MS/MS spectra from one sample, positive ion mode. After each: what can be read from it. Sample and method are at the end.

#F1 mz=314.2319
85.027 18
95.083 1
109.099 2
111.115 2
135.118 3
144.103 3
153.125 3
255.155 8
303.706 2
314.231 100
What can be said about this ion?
Level 3: CAR 10:1 | C17H31NO4 | [M+H]+. The chain is known only by its carbons and double bonds. RT = 5.7 min.
Fragment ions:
314.231 = precursor
85.027 = C4H5O2+

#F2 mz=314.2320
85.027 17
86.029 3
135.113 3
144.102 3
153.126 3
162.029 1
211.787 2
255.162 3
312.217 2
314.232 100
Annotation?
Composition C17H32NO4+; not identified further. (p = 0.99). RT = 5.8 min.
Fragment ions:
314.232 = precursor
153.126 = C10H17O+
144.102 = C7H14NO2+
85.027 = C4H5O2+

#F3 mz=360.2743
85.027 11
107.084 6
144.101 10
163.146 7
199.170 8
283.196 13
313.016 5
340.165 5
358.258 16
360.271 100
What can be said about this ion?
CAR 12:0;O, C19H37NO5, [M+H]+; acylcarnitine by its class-specific fragments. RT = 5.9 min.
Fragment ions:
360.271 = precursor
163.146 = C12H19+
144.101 = C7H14NO2+
107.084 = C8H11+
85.027 = C4H5O2+

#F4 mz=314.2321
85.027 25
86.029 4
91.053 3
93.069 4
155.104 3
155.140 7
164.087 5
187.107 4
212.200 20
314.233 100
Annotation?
Lipid: CAR 10:1 (C17H31NO4, [M+H]+). RT = 5.9 min.
Fragment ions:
314.233 = precursor
212.200 = C13H26NO+
93.069 = C7H9+
91.053 = C7H7+
85.027 = C4H5O2+

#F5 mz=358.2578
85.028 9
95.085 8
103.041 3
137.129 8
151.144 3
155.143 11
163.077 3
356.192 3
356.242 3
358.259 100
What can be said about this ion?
Lipid: CAR 12:1;O (C19H35NO5, [M+H]+). Only the carbons, unsaturation and extra oxygens of the chain are known. RT = 5.9 min.
Fragment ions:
358.259 = precursor
155.143 = C10H19O+
95.085 = C7H11+
85.028 = C4H5O2+

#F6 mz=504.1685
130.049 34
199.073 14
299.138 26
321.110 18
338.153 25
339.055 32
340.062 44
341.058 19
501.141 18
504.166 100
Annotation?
Unknown. RT = 6.0 min

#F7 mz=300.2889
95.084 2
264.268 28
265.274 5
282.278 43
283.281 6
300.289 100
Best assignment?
C18H38NO2+; most likely C18H37NO2 as [M+H]+. No structure assigned. (p = 0.94). RT = 6.2 min.
Fragment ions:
300.289 = precursor
282.278 = C18H36NO+ (H2O lost)
264.268 = C18H34N+ (2 H2O lost)

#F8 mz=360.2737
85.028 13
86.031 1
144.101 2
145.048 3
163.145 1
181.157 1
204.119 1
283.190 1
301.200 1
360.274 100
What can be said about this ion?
CAR 12:0;O, C19H37NO5, [M+H]+; acylcarnitine by its class-specific fragments. RT = 6.3 min.
Fragment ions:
360.274 = precursor
301.200 = C16H29O5+ (C3H9N lost)
283.190 = C16H27O4+ (C3H11NO lost)
181.157 = C12H21O+
145.048 = C6H9O4+
144.101 = C7H14NO2+
85.028 = C4H5O2+

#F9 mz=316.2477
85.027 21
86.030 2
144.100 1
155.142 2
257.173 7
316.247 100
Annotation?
acylcarnitine; CAR 10:0; C17H33NO4; [M+H]+. RT = 6.3 min.
Fragment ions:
316.247 = precursor
257.173 = C14H25O4+ (C3H9N lost)
155.142 = C10H19O+
144.100 = C7H14NO2+
85.027 = C4H5O2+

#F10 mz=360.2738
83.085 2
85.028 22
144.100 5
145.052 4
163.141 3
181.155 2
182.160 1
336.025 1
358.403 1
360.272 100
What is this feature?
[M+H]+ of CAR 12:0;O, C19H37NO5 (rule-based lipid annotation). RT = 6.3 min.
Fragment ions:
144.100 = C7H14NO2+
85.028 = C4H5O2+
83.085 = C6H11+

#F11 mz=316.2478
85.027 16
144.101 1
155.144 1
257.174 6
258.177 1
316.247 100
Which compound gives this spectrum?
Fragments are those of a acylcarnitine. Mass fits CAR 10:0, C17H33NO4, as [M+H]+. RT = 6.4 min.
Fragment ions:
316.247 = precursor
257.174 = C14H25O4+ (C3H9N lost)
144.101 = C7H14NO2+
85.027 = C4H5O2+

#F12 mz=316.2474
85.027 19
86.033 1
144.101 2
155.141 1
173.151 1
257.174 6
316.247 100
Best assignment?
Lipid: CAR 10:0 (C17H33NO4, [M+H]+). RT = 6.4 min.
Fragment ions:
316.247 = precursor
257.174 = C14H25O4+ (C3H9N lost)
155.141 = C10H19O+
144.101 = C7H14NO2+
85.027 = C4H5O2+

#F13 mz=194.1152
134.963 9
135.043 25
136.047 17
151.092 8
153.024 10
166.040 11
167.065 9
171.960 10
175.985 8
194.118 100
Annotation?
No confident match or formula. RT = 6.5 min

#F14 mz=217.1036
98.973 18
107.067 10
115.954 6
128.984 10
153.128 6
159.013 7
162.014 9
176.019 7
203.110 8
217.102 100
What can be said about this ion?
Not annotated. RT = 6.6 min

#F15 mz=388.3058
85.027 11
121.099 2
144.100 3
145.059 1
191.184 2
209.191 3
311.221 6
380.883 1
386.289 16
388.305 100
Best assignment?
Fragments are those of a acylcarnitine. Mass fits CAR 14:0;O, C21H41NO5, as [M+H]+. RT = 6.7 min.
Fragment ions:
388.305 = precursor
311.221 = C18H31O4+ (C3H11NO lost)
144.100 = C7H14NO2+
85.027 = C4H5O2+

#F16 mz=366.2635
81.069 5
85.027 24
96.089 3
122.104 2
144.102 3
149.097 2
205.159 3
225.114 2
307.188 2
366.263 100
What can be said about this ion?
Lipid: CAR 14:3 (C21H35NO4, [M+H]+). RT = 6.7 min.
Fragment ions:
366.263 = precursor
307.188 = C18H27O4+ (C3H9N lost)
205.159 = C14H21O+
144.102 = C7H14NO2+
85.027 = C4H5O2+
81.069 = C6H9+

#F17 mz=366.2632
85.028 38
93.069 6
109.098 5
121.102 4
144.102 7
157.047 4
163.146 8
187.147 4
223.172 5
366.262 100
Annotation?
Composition C21H36NO4+; not identified further. (p = 0.93). RT = 6.8 min.
Fragment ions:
366.262 = precursor
187.147 = C14H19+
163.146 = C12H19+
144.102 = C7H14NO2+
93.069 = C7H9+
85.028 = C4H5O2+

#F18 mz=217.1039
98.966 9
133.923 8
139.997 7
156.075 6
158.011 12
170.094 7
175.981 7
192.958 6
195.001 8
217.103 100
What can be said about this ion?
Unknown. RT = 7.0 min

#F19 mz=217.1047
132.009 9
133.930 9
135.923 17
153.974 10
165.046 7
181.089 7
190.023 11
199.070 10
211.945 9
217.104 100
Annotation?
No annotation. RT = 7.0 min

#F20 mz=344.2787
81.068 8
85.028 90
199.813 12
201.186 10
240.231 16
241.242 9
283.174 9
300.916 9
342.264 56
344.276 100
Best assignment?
Composition C19H38NO4+; not identified further. Class: Fatty Acyls. (p = 0.99). RT = 7.0 min.
Fragment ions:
344.276 = precursor
240.231 = C15H30NO+
85.028 = C4H5O2+

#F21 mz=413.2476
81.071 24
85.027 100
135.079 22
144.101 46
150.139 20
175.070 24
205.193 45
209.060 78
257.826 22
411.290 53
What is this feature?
Unknown. RT = 7.0 min

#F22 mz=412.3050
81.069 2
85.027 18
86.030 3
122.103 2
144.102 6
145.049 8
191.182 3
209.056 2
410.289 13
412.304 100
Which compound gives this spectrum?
acylcarnitine; CAR 16:2;O; C23H41NO5; [M+H]+. RT = 7.1 min.
Fragment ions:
412.304 = precursor
145.049 = C6H9O4+
144.102 = C7H14NO2+
85.027 = C4H5O2+
81.069 = C6H9+

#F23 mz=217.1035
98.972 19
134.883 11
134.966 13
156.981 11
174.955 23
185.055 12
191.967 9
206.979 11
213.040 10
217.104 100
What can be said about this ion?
No confident match or formula. RT = 7.1 min

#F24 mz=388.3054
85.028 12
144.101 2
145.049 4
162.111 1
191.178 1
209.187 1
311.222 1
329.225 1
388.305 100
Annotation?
[M+H]+ of CAR 14:0;O, C21H41NO5 (rule-based lipid annotation). RT = 7.1 min.
Fragment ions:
388.305 = precursor
311.222 = C18H31O4+ (C3H11NO lost)
191.178 = C14H23+
162.111 = C7H16NO3+
145.049 = C6H9O4+
144.101 = C7H14NO2+
85.028 = C4H5O2+

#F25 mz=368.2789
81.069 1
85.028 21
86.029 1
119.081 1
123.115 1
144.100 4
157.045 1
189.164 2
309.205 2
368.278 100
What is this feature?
acylcarnitine; CAR 14:2; C21H37NO4; [M+H]+. RT = 7.1 min.
Fragment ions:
368.278 = precursor
309.205 = C18H29O4+ (C3H9N lost)
189.164 = C14H21+
144.100 = C7H14NO2+
123.115 = C9H15+
85.028 = C4H5O2+
81.069 = C6H9+

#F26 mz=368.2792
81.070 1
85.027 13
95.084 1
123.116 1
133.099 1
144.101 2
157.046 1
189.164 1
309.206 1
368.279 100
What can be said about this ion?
Level 3: CAR 14:2 | C21H37NO4 | [M+H]+. RT = 7.1 min.
Fragment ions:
368.279 = precursor
309.206 = C18H29O4+ (C3H9N lost)
189.164 = C14H21+
144.101 = C7H14NO2+
123.116 = C9H15+
85.027 = C4H5O2+
81.070 = C6H9+

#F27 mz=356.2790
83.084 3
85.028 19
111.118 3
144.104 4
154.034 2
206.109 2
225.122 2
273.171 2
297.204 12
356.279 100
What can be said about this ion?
Composition C20H38NO4+; not identified further. (p = 0.91). RT = 7.1 min.
Fragment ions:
356.279 = precursor
297.204 = C17H29O4+ (C3H9N lost)
85.028 = C4H5O2+
83.084 = C6H11+

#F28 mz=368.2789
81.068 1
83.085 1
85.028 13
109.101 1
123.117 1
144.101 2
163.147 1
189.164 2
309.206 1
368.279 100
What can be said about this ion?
acylcarnitine; CAR 14:2; C21H37NO4; [M+H]+. RT = 7.2 min.
Fragment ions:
368.279 = precursor
309.206 = C18H29O4+ (C3H9N lost)
189.164 = C14H21+
163.147 = C12H19+
144.101 = C7H14NO2+
109.101 = C8H13+
85.028 = C4H5O2+
83.085 = C6H11+
81.068 = C6H9+

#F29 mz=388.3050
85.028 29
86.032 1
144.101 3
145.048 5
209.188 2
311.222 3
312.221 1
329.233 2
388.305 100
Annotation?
Lipid: CAR 14:0;O (C21H41NO5, [M+H]+). RT = 7.2 min.
Fragment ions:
388.305 = precursor
311.222 = C18H31O4+ (C3H11NO lost)
209.188 = C14H25O+
145.048 = C6H9O4+
144.101 = C7H14NO2+
85.028 = C4H5O2+

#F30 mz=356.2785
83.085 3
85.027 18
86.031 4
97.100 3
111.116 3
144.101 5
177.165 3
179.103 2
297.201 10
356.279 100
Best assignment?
Lipid: CAR 13:1 (C20H37NO4, [M+H]+). RT = 7.2 min.
Fragment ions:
356.279 = precursor
144.101 = C7H14NO2+
111.116 = C8H15+
97.100 = C7H13+
85.027 = C4H5O2+
83.085 = C6H11+

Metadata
Species: Mus musculus
Mass spectrometer: maXis
Health: autism spectrum disorder model
Dataset: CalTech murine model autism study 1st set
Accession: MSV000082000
